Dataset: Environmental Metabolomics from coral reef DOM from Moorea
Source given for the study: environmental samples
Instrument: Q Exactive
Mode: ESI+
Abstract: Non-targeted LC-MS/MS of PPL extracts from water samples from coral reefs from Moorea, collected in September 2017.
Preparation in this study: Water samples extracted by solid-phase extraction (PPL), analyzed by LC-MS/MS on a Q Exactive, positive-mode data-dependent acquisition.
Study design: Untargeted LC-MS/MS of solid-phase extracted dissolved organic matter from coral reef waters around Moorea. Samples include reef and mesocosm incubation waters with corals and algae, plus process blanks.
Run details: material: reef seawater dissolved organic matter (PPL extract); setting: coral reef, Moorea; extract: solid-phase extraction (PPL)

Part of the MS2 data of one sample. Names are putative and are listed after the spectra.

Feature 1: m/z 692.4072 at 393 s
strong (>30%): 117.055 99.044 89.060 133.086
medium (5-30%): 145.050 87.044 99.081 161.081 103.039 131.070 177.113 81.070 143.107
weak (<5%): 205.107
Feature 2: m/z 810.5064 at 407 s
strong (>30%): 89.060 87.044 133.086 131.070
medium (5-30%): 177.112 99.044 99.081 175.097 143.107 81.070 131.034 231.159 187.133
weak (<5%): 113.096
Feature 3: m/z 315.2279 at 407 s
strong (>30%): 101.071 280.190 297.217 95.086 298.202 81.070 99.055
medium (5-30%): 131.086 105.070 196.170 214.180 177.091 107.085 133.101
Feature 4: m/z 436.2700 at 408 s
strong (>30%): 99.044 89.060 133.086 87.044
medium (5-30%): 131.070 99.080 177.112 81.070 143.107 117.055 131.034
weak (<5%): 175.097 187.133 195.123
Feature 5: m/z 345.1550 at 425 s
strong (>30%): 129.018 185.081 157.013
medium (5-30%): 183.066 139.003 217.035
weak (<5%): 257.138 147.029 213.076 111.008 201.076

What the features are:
1 (692.4072): Likely formula C30H58O16 ([M+NH4]+, ion C30H62NO16+). Estimated probability 0.90.
Chance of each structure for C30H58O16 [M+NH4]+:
- CCOC(=O)CCOCCOCCOCCOCCOCCOCCOCCOCCOCCOCCOCCOCC(=O)OC, p=0.30
- COC(=O)CCOCCOCCOCCOCCOCCOCCOCCOCCOCCOCCOCCOCCC(=O)OC, p=0.07
- CCOC(=O)CCOCCOCCOCCOCCOCCOCCOCCOCCOCCOCCOCCOCCC(=O)O, p=0.05
- COC(=O)COCCOCCOCCOCCOCCOCCOCCOCCOCCOCCOCCOCCOCC1CO1 (in silico), p=0.05
- not listed, p=0.53
Peak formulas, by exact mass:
- 81.070 C6H9+
- 87.044 C4H7O2+
- 89.060 C4H9O2+
- 99.044 C5H7O2+
- 99.081 C6H11O+
- 103.039 C4H7O3+
- 117.055 C5H9O3+
- 131.070 C6H11O3+
- 143.107 C8H15O2+
- 145.050 C6H9O4+
- 161.081 C7H13O4+
- 177.113 C8H17O4+
- 205.107 C9H17O5+
2 (810.5064): Likely formula C36H72O18 ([M+NH4]+, ion C36H76NO18+).
Peak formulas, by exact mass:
- 81.070 C6H9+
- 87.044 C4H7O2+
- 89.060 C4H9O2+
- 99.044 C5H7O2+
- 99.081 C6H11O+
- 113.096 C7H13O+
- 131.034 C5H7O4+
- 131.070 C6H11O3+
- 143.107 C8H15O2+
- 175.097 C8H15O4+
- 177.112 C8H17O4+
- 187.133 C10H19O3+
- 231.159 C12H23O4+
3 (315.2279): Ion formula C16H31N2O4+; adduct and structure open.
Peak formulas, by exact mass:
- 81.070 C6H9+
- 95.086 C7H11+
- 99.055 C4H7N2O+
- 101.071 C4H9N2O+
- 105.070 C8H9+
- 107.085 C8H11+
- 131.086 C10H11+
- 196.170 C12H22NO+
- 214.180 C12H24NO2+
- 280.190 C16H26NO3+ loss of H2O + NH3
- 297.217 C16H29N2O3+ loss of H2O
- 298.202 C16H28NO4+ loss of NH3
4 (436.2700): Ion formula probably C24H38NO6+.
Peak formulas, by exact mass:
- 81.070 C6H9+
- 87.044 C4H7O2+
- 99.044 C5H7O2+
- 99.080 C6H11O+
- 117.055 C5H9O3+
- 131.034 C5H7O4+
- 131.070 C6H11O3+
- 143.107 C8H15O2+
- 175.097 C8H15O4+
- 187.133 C10H19O3+
5 (345.1550): Ion formula C16H25O8+; adduct and structure open. Estimated probability 1.00.
Peak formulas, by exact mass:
- 129.018 C5H5O4+
- 157.013 C6H5O5+
- 183.066 C9H11O4+
- 185.081 C9H13O4+
- 217.035 C8H9O7+
- 257.138 C13H21O5+ loss of C3H4O3
